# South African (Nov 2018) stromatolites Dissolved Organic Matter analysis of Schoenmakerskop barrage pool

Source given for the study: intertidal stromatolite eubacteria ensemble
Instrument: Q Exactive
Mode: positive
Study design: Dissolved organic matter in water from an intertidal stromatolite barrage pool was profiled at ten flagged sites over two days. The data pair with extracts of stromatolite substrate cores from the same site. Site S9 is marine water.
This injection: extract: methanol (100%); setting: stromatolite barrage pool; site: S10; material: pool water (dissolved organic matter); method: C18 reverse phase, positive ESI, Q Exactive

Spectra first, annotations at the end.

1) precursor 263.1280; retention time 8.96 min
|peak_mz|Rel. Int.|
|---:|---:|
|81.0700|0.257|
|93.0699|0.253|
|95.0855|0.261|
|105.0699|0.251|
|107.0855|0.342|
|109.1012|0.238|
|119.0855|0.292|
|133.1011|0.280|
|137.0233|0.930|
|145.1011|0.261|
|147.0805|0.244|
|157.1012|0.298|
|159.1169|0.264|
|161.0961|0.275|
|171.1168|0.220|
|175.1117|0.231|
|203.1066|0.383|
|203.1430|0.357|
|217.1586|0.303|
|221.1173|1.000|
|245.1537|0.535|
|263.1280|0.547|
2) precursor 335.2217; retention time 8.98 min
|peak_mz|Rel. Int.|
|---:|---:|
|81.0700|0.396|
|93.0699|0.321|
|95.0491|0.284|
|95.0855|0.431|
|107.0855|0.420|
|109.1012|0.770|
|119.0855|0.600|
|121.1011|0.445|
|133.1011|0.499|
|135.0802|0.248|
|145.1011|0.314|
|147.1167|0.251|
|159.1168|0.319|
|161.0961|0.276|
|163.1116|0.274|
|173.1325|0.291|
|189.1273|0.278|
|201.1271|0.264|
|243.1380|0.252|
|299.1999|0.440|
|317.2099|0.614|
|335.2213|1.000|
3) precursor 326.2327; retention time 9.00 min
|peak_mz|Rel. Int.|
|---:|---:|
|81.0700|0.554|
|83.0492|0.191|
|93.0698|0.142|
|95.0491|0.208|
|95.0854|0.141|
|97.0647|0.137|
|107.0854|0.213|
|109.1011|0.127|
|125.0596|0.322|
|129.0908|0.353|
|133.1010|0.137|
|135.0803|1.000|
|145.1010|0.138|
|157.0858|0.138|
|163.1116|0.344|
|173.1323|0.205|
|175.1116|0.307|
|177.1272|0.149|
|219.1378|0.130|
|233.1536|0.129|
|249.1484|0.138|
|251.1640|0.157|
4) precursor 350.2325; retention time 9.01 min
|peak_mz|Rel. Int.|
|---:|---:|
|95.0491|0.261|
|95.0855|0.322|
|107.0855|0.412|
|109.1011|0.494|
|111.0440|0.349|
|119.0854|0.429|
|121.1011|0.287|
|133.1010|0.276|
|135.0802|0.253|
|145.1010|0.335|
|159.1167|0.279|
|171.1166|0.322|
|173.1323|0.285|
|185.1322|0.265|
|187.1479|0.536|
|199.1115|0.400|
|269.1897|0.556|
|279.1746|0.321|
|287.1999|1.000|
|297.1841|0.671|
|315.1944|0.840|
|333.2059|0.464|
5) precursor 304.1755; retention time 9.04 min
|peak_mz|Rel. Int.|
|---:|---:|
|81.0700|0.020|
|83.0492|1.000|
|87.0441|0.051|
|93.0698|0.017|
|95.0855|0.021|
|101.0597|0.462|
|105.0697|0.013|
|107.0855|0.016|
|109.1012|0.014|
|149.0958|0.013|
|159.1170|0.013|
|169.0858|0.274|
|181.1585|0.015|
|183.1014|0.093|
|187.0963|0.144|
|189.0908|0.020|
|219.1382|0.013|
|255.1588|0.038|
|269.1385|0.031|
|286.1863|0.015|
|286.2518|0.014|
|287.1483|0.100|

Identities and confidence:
1 (263.1280): Ion formula C15H19O4+; adduct and structure open.
Peak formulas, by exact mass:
  81.0700: C6H9+
  93.0699: C7H9+
  95.0855: C7H11+
  105.0699: C8H9+
  107.0855: C8H11+
  109.1012: C8H13+
  119.0855: C9H11+
  133.1011: C10H13+
  137.0233: C7H5O3+
  145.1011: C11H13+
  147.0805: C10H11O+
  157.1012: C12H13+
  159.1169: C12H15+
  161.0961: C11H13O+
  171.1168: C13H15+ loss of C2H4O4
  175.1117: C12H15O+ loss of C3H4O3
  203.1066: C13H15O2+ loss of C2H4O2
  221.1173: C13H17O3+ loss of C2H2O
  263.1280: C15H19O4+ precursor
2 (335.2217): Ion formula C20H31O4+; adduct and structure open.
Peak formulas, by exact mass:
  81.0700: C6H9+
  93.0699: C7H9+
  95.0491: C6H7O+
  95.0855: C7H11+
  107.0855: C8H11+
  109.1012: C8H13+
  119.0855: C9H11+
  133.1011: C10H13+
  135.0802: C9H11O+
  145.1011: C11H13+
  147.1167: C11H15+
  159.1168: C12H15+
  161.0961: C11H13O+
  163.1116: C11H15O+
  173.1325: C13H17+
  189.1273: C13H17O+
  201.1271: C14H17O+
  299.1999: C20H27O2+ loss of 2 H2O
  335.2213: C20H31O4+ precursor
3 (326.2327): Ion formula C18H32NO4+; adduct and structure open.
Peak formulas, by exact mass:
  81.0700: C6H9+
  83.0492: C5H7O+
  93.0698: C7H9+
  95.0491: C6H7O+
  95.0854: C7H11+
  97.0647: C6H9O+
  107.0854: C8H11+
  109.1011: C8H13+
  125.0596: C7H9O2+
  129.0908: C7H13O2+
  133.1010: C10H13+
  135.0803: C9H11O+
  145.1010: C11H13+
  157.0858: C8H13O3+
  163.1116: C11H15O+
  173.1323: C13H17+
  175.1116: C12H15O+
  177.1272: C12H17O+
  233.1536: C15H21O2+ loss of C3H11NO2
  249.1484: C15H21O3+ loss of C3H11NO
  251.1640: C15H23O3+ loss of C3H9NO
4 (350.2325): C20H32NO4+; most likely C20H28O4 as [M+NH4]+. No structure assigned.
Ranked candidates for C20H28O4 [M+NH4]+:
  CC1=CC(=O)CC2C1(C)CCC(C)C2(C)CCC1=CC(=O)OC1O (0.06)
  CC1=C(C=O)CC2C1(C)CCC(C)C2(C)CCC1=CC(=O)OC1O (0.05)
  CC1=C(C=O)CC2C1(C)CCC(C)C2(C)CCC(C=O)=CC(=O)O (0.05)
  Phomactin I, C=C1C2=CC(O)C(C)C1(C)CCC1(C)OC1CCC1(C)OC1C2=O (0.04)
  C=C1C(=O)OC2C(=O)C(C)CCCC(C)=CCCC3(C)OC3CC12 (0.03)
  not listed (0.77)
Peak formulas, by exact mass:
  95.0491: C6H7O+
  95.0855: C7H11+
  107.0855: C8H11+
  109.1011: C8H13+
  111.0440: C6H7O2+
  119.0854: C9H11+
  133.1010: C10H13+
  135.0802: C9H11O+
  145.1010: C11H13+
  159.1167: C12H15+
  171.1166: C13H15+
  173.1323: C13H17+
  185.1322: C14H17+
  187.1479: C14H19+
  269.1897: C19H25O+ loss of CH7NO3
  279.1746: C20H23O+ loss of H9NO3
  287.1999: C19H27O2+ loss of CH5NO2
  297.1841: C20H25O2+ loss of 2 H2O + NH3
  315.1944: C20H27O3+ loss of H2O + NH3
  333.2059: C20H29O4+ loss of NH3
5 (304.1755): C14H26NO6+; most likely C14H22O6 as [M+NH4]+. No structure assigned.
Peak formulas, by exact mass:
  83.0492: C5H7O+
  87.0441: C4H7O2+
  101.0597: C5H9O2+
  169.0858: C9H13O3+
  183.1014: C10H15O3+
  187.0963: C9H15O4+
  287.1483: C14H23O6+ loss of NH3
